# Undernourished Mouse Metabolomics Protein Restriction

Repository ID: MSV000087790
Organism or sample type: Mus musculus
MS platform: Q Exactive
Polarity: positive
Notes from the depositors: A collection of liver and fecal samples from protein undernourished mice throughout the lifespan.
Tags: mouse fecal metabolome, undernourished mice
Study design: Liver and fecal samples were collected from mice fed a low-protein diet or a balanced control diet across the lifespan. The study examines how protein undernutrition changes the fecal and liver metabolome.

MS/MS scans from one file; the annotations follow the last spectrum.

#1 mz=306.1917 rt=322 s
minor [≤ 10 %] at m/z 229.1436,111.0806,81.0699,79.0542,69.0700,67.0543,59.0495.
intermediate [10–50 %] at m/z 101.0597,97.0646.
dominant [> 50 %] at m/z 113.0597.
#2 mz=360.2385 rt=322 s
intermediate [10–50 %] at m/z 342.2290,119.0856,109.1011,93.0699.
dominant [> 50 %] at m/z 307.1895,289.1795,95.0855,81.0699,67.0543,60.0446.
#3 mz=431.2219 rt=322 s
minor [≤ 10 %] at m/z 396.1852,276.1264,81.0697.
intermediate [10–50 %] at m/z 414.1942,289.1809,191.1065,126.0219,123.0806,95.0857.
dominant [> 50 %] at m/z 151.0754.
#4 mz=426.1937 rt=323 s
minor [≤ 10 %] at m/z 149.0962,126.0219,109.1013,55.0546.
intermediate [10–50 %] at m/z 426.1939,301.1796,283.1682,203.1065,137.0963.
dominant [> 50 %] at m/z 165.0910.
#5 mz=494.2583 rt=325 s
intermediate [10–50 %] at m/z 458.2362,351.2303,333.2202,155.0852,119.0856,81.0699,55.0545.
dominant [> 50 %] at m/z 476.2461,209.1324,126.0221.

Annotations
1 (306.1917): Likely formula C14H24O6 ([M+NH4]+, ion C14H28NO6+).
Peak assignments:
  59.0495: C3H7O+
  67.0543: C5H7+
  69.0700: C5H9+
  79.0542: C6H7+
  81.0699: C6H9+
  97.0646: C6H9O+
  101.0597: C5H9O2+
  111.0806: C7H11O+
  113.0597: C6H9O2+
  229.1436: C12H21O4+
2 (360.2385): Likely formula C18H33NO6 ([M+H]+, ion C18H34NO6+).
Peak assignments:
  60.0446: C2H6NO+
  67.0543: C5H7+
  81.0699: C6H9+
  93.0699: C7H9+
  95.0855: C7H11+
  109.1011: C8H13+
  119.0856: C9H11+
  289.1795: C18H25O3+
  307.1895: C18H27O4+
  342.2290: C18H32NO5+
3 (431.2219): Likely formula C20H31NO6S ([M+NH4]+, ion C20H35N2O6S+).
Peak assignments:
  81.0697: C6H9+
  95.0857: C7H11+
  123.0806: C8H11O+
  126.0219: C2H8NO3S+
  151.0754: C9H11O2+
  191.1065: C12H15O2+
  276.1264: C12H22NO4S+
  289.1809: C18H25O3+
  396.1852: C20H30NO5S+
  414.1942: C20H32NO6S+
Structure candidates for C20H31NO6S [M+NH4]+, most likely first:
  0.13 Cc1c(O)cc2c(c1C)OC(C)(CCCC(C)C(=O)NCCS(=O)(=O)O)CC2 (in silico)
  0.87 none of these
4 (426.1937): Ion formula C21H32NO6S+; adduct and structure open.
Peak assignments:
  55.0546: C4H7+
  109.1013: C8H13+
  126.0219: C2H8NO3S+
  137.0963: C9H13O+
  149.0962: C10H13O+
  165.0910: C10H13O2+
  203.1065: C13H15O2+
  283.1682: C19H23O2+
  301.1796: C19H25O3+
  426.1939: C21H32NO6S+ precursor
5 (494.2583): Level 3: related to the [M+H-H2O]+ ion of taurohyocholic acid, CC(CCC(=O)NCCS(=O)(=O)O)C1CCC2C3C(O)C(O)C4CC(O)CCC4(C)C3CCC12C, with -H4 (-4.0313 Da). (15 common, 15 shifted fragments) Ion formula C26H40NO6S+. The link is tentative.
Peak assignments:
  55.0545: C4H7+
  81.0699: C6H9+
  119.0856: C9H11+
  126.0221: C2H8NO3S+
  155.0852: C12H11+
  209.1324: C16H17+
  333.2202: C24H29O+
  458.2362: C26H36NO4S+
  476.2461: C26H38NO5S+
